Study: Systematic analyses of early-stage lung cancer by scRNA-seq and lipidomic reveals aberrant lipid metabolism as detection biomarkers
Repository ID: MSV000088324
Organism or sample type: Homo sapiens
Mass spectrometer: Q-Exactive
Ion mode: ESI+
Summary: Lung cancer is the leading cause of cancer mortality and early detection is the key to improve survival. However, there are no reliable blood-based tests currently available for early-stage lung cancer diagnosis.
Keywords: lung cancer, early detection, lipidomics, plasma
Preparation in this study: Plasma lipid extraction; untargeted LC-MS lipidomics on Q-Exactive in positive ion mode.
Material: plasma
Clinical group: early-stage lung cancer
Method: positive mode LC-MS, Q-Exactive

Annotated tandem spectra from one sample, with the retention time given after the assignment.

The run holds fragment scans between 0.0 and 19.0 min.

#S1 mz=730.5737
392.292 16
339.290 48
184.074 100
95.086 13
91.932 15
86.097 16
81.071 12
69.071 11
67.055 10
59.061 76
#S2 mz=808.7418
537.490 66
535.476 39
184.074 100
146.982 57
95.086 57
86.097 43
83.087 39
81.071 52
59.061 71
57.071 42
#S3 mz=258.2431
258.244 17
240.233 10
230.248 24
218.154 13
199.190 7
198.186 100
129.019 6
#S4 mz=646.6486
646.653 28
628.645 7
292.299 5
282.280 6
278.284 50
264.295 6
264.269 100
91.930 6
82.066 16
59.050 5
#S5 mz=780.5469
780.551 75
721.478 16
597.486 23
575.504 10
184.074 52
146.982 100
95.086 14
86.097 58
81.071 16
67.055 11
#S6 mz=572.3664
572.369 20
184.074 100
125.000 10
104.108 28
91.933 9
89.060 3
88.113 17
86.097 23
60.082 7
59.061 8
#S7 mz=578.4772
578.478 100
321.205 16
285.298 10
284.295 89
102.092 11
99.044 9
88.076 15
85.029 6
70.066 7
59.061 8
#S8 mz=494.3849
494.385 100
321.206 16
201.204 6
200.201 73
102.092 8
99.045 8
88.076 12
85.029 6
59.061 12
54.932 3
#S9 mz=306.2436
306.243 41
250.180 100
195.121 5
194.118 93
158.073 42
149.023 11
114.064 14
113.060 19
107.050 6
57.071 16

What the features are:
S1 (730.5737): Composition C41H81NO7P+; not identified further. Observed at 13.96 min.
Assigned peaks: 67.055: C5H7+; 69.071: C5H9+; 81.071: C6H9+; 86.097: C5H12N+; 95.086: C7H11+; 184.074: C5H15NO4P+; 339.290: C21H39O3+; 392.292: C20H43NO4P+
S2 (808.7418): Formula only (level 4): ion C50H98NO6+; adduct uncertain. Observed at 16.38 min.
Assigned peaks: 57.071: C4H9+; 81.071: C6H9+; 83.087: C6H11+; 86.097: C5H12N+; 95.086: C7H11+; 535.476: C34H63O4+; 537.490: C34H65O4+
S3 (258.2431): C15H32NO2+; most likely C15H31NO2 as [M+H]+. No structure assigned. Observed at 3.37 min.
Assigned peaks: 198.186: C12H24NO+ loss of C3H8O; 230.248: C14H32NO+ loss of CO; 240.233: C15H30NO+ loss of H2O; 258.244: C15H32NO2+ (precursor)
S4 (646.6486): Fragments are those of a ceramide. Mass fits Cer 43:1;O2, C43H85NO3, as [M+H-H2O]+. Observed at 15.26 min.
Assigned peaks: 59.050: C3H7O+; 82.066: C5H8N+; 264.269: C18H34N+; 278.284: C19H36N+; 282.280: C18H36NO+; 292.299: C20H38N+; 628.645: C43H82NO+ loss of H2O; 646.653: C43H84NO2+ (precursor)
S5 (780.5469): C42H80NNaO8P+; most likely C42H80NO8P as [M+Na]+. No structure assigned. Observed at 12.51 min.
Assigned peaks: 67.055: C5H7+; 81.071: C6H9+; 86.097: C5H12N+; 95.086: C7H11+; 146.982: C2H5NaO4P+; 721.478: C39H71NaO8P+ loss of C3H9N; 780.551: C42H80NNaO8P+ (precursor)
S6 (572.3664): Composition C30H55NO7P+; not identified further. Observed at 3.99 min.
Assigned peaks: 60.082: C3H10N+; 86.097: C5H12N+; 88.113: C5H14N+; 104.108: C5H14NO+; 125.000: C2H6O4P+; 184.074: C5H15NO4P+; 572.369: C30H55NO7P+ (precursor)
S7 (578.4772): Ion C35H64NO5+; neutral C35H63NO5, RDBE 5; structure open. Observed at 5.36 min.
Assigned peaks: 70.066: C4H8N+; 85.029: C4H5O2+; 88.076: C4H10NO+; 99.044: C5H7O2+; 102.092: C5H12NO+; 284.295: C18H38NO+; 321.205: C19H29O4+; 578.478: C35H64NO5+ (precursor)
S8 (494.3849): C29H52NO5+; most likely C29H51NO5 as [M+H]+. No structure assigned. Observed at 2.68 min.
Assigned peaks: 85.029: C4H5O2+; 88.076: C4H10NO+; 99.045: C5H7O2+; 102.092: C5H12NO+; 200.201: C12H26NO+; 321.206: C19H29O4+; 494.385: C29H52NO5+ (precursor)
S9 (306.2436): Composition C19H32NO2+; not identified further. Observed at 2.57 min.
Assigned peaks: 57.071: C4H9+; 107.050: C7H7O+; 113.060: C6H9O2+; 194.118: C11H16NO2+; 250.180: C15H24NO2+ loss of C4H8; 306.243: C19H32NO2+ (precursor)
